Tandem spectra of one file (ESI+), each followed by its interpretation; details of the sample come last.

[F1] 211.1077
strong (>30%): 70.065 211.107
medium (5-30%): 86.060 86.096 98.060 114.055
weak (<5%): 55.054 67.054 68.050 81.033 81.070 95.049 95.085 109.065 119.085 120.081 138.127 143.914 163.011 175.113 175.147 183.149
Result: Ion C10H15N2O3+, likely [M+H]+ of C10H14N2O3; structure open. Class: Carboxylic acids and derivatives. Estimated probability 0.94. It comes off at 88 s.
Chance of each structure for C10H14N2O3 [M+H]+: 0.35 Cyclic-Pro-hyp, O=C1C2CC(O)CN2C(=O)C2CCCN12; 0.65 not listed
Peak formulas, by exact mass: 55.054 C4H7+ loss of C6H8N2O3; 67.054 C5H7+ loss of C5H8N2O3; 68.050 C4H6N+ loss of C6H9NO3; 70.065 C4H8N+ loss of C6H7NO3; 81.033 C5H5O+ loss of C5H10N2O2; 81.070 C6H9+ loss of C4H6N2O3; 86.060 C4H8NO+ loss of C6H7NO2; 86.096 C5H12N+ loss of C5H3NO3; 95.085 C7H11+ loss of C3H4N2O3; 98.060 C5H8NO+ loss of C5H7NO2; 114.055 C5H8NO2+ loss of C5H7NO; 120.081 C8H10N+ loss of C2H5NO3; 211.107 C10H15N2O3+ (precursor)

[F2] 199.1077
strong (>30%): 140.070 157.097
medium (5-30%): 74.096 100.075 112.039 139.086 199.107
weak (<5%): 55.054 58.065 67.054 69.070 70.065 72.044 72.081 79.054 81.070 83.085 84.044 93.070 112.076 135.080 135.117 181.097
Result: The ion is C9H15N2O3+. Estimated probability 0.99. It comes off at 94 s.
Peak formulas, by exact mass: 55.054 C4H7+ loss of C5H8N2O3; 70.065 C4H8N+ loss of C5H7NO3; 74.096 C4H12N+ loss of C5H3NO3; 100.075 C5H10NO+ loss of C4H5NO2; 112.039 C5H6NO2+ loss of C4H9NO; 139.086 C7H11N2O+ loss of C2H4O2; 140.070 C7H10NO2+ loss of C2H5NO; 157.097 C7H13N2O2+ loss of C2H2O; 199.107 C9H15N2O3+ (precursor)

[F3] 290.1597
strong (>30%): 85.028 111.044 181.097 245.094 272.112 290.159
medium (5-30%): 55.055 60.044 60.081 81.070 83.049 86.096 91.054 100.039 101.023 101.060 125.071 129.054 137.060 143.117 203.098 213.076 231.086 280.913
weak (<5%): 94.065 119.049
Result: CAR 6:1;O2, C13H23NO6, [M+H]+; acylcarnitine by its class-specific fragments. It comes off at 94 s.
Peak formulas, by exact mass: 55.055 C4H7+; 60.044 C2H6NO+; 60.081 C3H10N+; 81.070 C6H9+; 83.049 C5H7O+; 85.028 C4H5O2+; 86.096 C5H12N+; 91.054 C7H7+ loss of C6H17NO6; 94.065 C6H8N+ loss of C7H16O6; 100.039 C4H6NO2+ loss of C9H18O4; 101.023 C4H5O3+ loss of C9H19NO3; 101.060 C5H9O2+ loss of C8H15NO4; 111.044 C6H7O2+ loss of C7H17NO4; 119.049 C8H7O+ loss of C5H17NO5; 129.054 C6H9O3+ loss of C7H15NO3; 137.060 C8H9O2+ loss of C5H15NO4; 213.076 C10H13O5+ loss of C3H11NO; 231.086 C10H15O6+ loss of C3H9N; 290.159 C13H24NO6+ (precursor)

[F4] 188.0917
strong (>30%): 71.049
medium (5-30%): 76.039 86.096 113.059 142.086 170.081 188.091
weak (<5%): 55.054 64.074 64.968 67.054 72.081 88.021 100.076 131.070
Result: The ion is C8H14NO4+. Class: Carboxylic acids and derivatives. Estimated probability 1.00. It comes off at 120 s.
Chance of each structure for C8H13NO4 [M+H]+: 0.08 CCCC(=O)CC(=O)NCC(=O)O (in silico); 0.07 2-[[2-(oxolan-2-yl)acetyl]amino]acetic acid, O=C(O)CNC(=O)CC1CCCO1; 0.85 not listed
Peak formulas, by exact mass: 67.054 C5H7+ loss of C3H7NO4; 71.049 C4H7O+ loss of C4H7NO3; 76.039 C2H6NO2+ loss of C6H8O2; 86.096 C5H12N+ loss of C3H2O4; 113.059 C6H9O2+ loss of C2H5NO2; 142.086 C7H12NO2+ loss of CH2O2; 170.081 C8H12NO3+ loss of H2O; 188.091 C8H14NO4+ (precursor)

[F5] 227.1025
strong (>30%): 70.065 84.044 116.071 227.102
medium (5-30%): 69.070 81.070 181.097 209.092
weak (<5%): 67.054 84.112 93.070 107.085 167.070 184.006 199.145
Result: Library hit: PyroGlu-Pro; C10H14N2O4; [M+H]+; O=C1CCC(C(=O)N2CCCC2C(=O)O)N1. (Carboxylic acids and derivatives). It comes off at 124 s.
Peak formulas, by exact mass: 70.065 C4H8N+ pyrrolinium (proline/pyrrolidine immonium); 84.044 C4H6NO+ from *C1CCC(=O)N1; 116.071 C5H10NO2+ loss of C5H5NO2; 181.097 C9H13N2O2+ loss of CH2O2; 209.092 C10H13N2O3+ loss of H2O; 227.102 C10H15N2O4+ (precursor)

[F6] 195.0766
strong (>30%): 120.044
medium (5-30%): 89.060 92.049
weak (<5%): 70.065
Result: Ion C9H11N2O3+, likely [M+H]+ of C9H10N2O3; structure open. Estimated probability 0.99. It comes off at 132 s.
Chance of each structure for C9H10N2O3 [M+H]+: 0.30 4-Aminohippuric acid, Nc1ccc(C(=O)NCC(=O)O)cc1; 0.05 2-Aminohippuric acid, Nc1ccccc1C(=O)NCC(=O)O; 0.65 not listed
Peak formulas, by exact mass: 92.049 C6H6N+ loss of C3H5NO3; 120.044 C7H6NO+ loss of C2H5NO2

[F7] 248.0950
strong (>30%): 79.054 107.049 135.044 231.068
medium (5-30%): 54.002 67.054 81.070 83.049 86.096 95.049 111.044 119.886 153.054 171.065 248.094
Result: The ion is C10H18NO4S+. Estimated probability 0.99. It comes off at 149 s.
Peak formulas, by exact mass: 67.054 C5H7+ loss of C5H11NO4S; 79.054 C6H7+ loss of C4H11NO4S; 81.070 C6H9+ loss of C4H9NO4S; 83.049 C5H7O+ loss of C5H11NO3S; 95.049 C6H7O+ loss of C4H11NO3S; 107.049 C7H7O+ loss of C3H11NO3S; 111.044 C6H7O2+ loss of C4H11NO2S; 135.044 C8H7O2+ loss of C2H11NO2S; 153.054 C8H9O3+ loss of C2H9NOS; 171.065 C8H11O4+ loss of C2H7NS; 231.068 C10H15O4S+ loss of NH3; 248.094 C10H18NO4S+ (precursor)

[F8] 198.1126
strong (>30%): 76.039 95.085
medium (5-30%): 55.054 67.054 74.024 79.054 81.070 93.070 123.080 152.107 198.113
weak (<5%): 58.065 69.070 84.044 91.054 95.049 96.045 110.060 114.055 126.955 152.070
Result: The ion is C10H16NO3+. Class: Carboxylic acids and derivatives. Estimated probability 1.00. It comes off at 164 s.
Peak formulas, by exact mass: 55.054 C4H7+ loss of C6H9NO3; 67.054 C5H7+ loss of C5H9NO3; 74.024 C2H4NO2+ loss of C8H12O; 76.039 C2H6NO2+ loss of C8H10O; 79.054 C6H7+ loss of C4H9NO3; 81.070 C6H9+ loss of C4H7NO3; 84.044 C4H6NO+ loss of C6H10O2; 93.070 C7H9+ loss of C3H7NO3; 95.085 C7H11+ loss of C3H5NO3; 123.080 C8H11O+ loss of C2H5NO2; 152.107 C9H14NO+ loss of CH2O2; 198.113 C10H16NO3+ (precursor)

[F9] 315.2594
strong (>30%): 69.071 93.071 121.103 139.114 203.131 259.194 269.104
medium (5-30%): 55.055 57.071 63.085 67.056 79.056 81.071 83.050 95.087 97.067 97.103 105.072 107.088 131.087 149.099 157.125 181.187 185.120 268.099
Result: No annotation. It comes off at 249 s.

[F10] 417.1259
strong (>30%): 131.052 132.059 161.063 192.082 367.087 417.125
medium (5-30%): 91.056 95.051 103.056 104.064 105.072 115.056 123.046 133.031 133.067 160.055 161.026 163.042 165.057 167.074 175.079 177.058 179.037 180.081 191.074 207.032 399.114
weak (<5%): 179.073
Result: The ion is best explained as C17H18FN8O2S+. It comes off at 295 s.
Peak formulas, by exact mass: 91.056 C4H8FO+; 95.051 C3H8FO2+; 103.056 C5H8FO+; 105.072 C5H10FO+; 131.052 C6H11OS+; 132.059 C4H10N3S+; 133.031 C5H9O2S+; 133.067 C6H13OS+; 160.055 C10H7FN+; 161.063 C7H13O2S+; 163.042 C7H4FN4+; 165.057 C7H6FN4+; 167.074 C7H8FN4+; 179.073 C8H8FN4+; 207.032 C8H7N4OS+; 367.087 C16H12FN8S+ loss of CH6O2; 399.114 C17H16FN8OS+ loss of H2O; 417.125 C17H18FN8O2S+ (precursor)

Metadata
Organism: Mus musculus
Acquired on: Q Exactive
Dataset: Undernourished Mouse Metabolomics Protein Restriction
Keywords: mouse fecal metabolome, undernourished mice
